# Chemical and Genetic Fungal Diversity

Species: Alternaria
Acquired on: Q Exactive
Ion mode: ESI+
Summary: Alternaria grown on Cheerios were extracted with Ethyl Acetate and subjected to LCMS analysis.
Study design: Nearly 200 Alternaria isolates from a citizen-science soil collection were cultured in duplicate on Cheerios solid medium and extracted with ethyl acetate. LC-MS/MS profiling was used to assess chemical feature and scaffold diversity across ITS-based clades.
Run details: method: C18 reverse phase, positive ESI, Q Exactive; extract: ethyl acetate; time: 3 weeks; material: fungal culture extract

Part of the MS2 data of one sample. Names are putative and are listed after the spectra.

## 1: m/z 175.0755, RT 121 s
**S (above 40% of base peak)** 175.0754 [precursor]
**M (10-40%)** 147.0805 [C10H11O+ loss of CO] 160.0520 [C10H8O2+•]
**W (below 10%)** 87.0441 [C4H7O2+ loss of C7H4] 91.0543 [C7H7+ loss of C4H4O2] 106.9919 125.0026 151.9376 158.0028 161.0554
## 2: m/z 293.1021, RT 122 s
**S (above 40% of base peak)** 257.0809 [C15H13O4+ loss of 2 H2O]
**M (10-40%)** 229.0861 [C14H13O3+ loss of CH2O2 + H2O] 275.0915 [C15H15O5+ loss of H2O]
**W (below 10%)** 201.0911 213.0910 [C14H13O2+ loss of CH4O4] 231.1014 [C14H15O3+ loss of CH2O3] 239.0704 [C15H11O3+ loss of 3 H2O] 258.0843 293.1017 [precursor]
## 3: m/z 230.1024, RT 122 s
**S (above 40% of base peak)** 141.0912 [C8H13O2+ loss of C2H3NO3]
**M (10-40%)** 57.0702 [C4H9+] 85.0649 [C5H9O+] 100.0394 [C4H6NO2+] 128.0344 [C5H6NO3+] 166.0861 [C9H12NO2+ loss of CH2O2 + H2O] 184.0970 [C9H14NO3+ loss of CH2O2] 194.0814 [C10H12NO3+ loss of 2 H2O] 212.0917 [C10H14NO4+ loss of H2O]
**W (below 10%)** 86.0965 [C5H12N+]
## 4: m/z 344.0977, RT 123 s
**S (above 40% of base peak)** 81.0337 [C5H5O+] 105.0336 [C7H5O+] 155.0340 [C7H7O4+] 163.0754 [C10H11O2+]
**M (10-40%)** 109.0287 [C6H5O2+] 109.1014 [C8H13+] 127.0395 [C6H7O3+] 137.0236 [C7H5O3+] 182.0813 [C9H12NO3+] 304.1165
## 5: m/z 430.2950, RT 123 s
**S (above 40% of base peak)** 214.1074 [C10H16NO4+] 412.2850 [C26H38NO3+ loss of H2O]
**M (10-40%)** 170.1176 [C9H16NO2+] 182.1179 [C10H16NO2+] 340.2278 [C22H30NO2+ loss of C4H10O2] 358.2376 [C22H32NO3+ loss of C4H8O] 385.0526 394.2743 [C26H36NO2+ loss of 2 H2O] 413.2891 430.2964 [precursor]
## 6: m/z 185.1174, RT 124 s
**S (above 40% of base peak)** 81.0700 [C6H9+] 121.1013 [C9H13+ loss of CH2O2 + H2O] 167.1068 [C10H15O2+ loss of H2O] 185.1172 [precursor]
**M (10-40%)** 67.0544 [C5H7+] 84.9598 93.0700 [C7H9+ loss of C3H8O3] 123.1169 [C9H15+ loss of CH2O3] 139.0755 [C8H11O2+ loss of C2H6O] 149.0962 [C10H13O+ loss of 2 H2O]
## 7: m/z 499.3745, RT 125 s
**S (above 40% of base peak)** 116.1071 [C6H14NO+] 499.3745 [precursor]
**M (10-40%)** 184.1699 [C11H22NO+]
**W (below 10%)** 84.0808 [C5H10N+] 102.0915 [C5H12NO+] 123.1168 [C9H15+] 142.1227 [C8H16NO+] 202.1077 [C9H16NO4+] 302.1957 [C15H28NO5+] 399.2858 [C21H39N2O5+]
## 8: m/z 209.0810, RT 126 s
**S (above 40% of base peak)** 151.0391 [C8H7O3+ loss of C3H6O] 167.0704 [C9H11O3+ loss of C2H2O] 191.0702 [C11H11O3+ loss of H2O] 209.0803 [precursor]
**M (10-40%)** 84.9597 121.0648 [C8H9O+ loss of C3H4O3] 149.0235 [C8H5O3+ loss of C3H8O] 149.0600 [C9H9O2+ loss of C2H4O2] 149.0963 163.0754 [C10H11O2+ loss of CH2O2]

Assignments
1 (175.0755): The ion is C11H11O2+.
Possible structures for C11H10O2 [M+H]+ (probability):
- Menadiol, Cc1cc(O)c2ccccc2c1O (0.18)
- something else (0.82)
2 (293.1021): C15H16O6, seen as [M+H]+. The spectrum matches Altenuene, COc1cc(O)c2c(c1)C1=CC(O)C(O)CC1(C)OC2=O (MSI level 2). Belongs to Benzopyrans.
3 (230.1024): The ion is C10H16NO5+. May be an in-source fragment.
4 (344.0977): Ion formula probably C14H18NO9+.
5 (430.2950): C26H39NO4, [M+H]+: CCC(C)c1c(O)c(C(=O)C2C3C(C)CC(C)CC3C=CC2C2(C)OC2C)c(O)n1C or an isomer (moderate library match).
6 (185.1174): C10H17O3+; most likely C10H16O3 as [M+H]+. No structure assigned.
7 (499.3745): C27H51N2O6+; most likely C27H50N2O6 as [M+H]+. No structure assigned.
8 (209.0810): The ion is C11H13O4+.
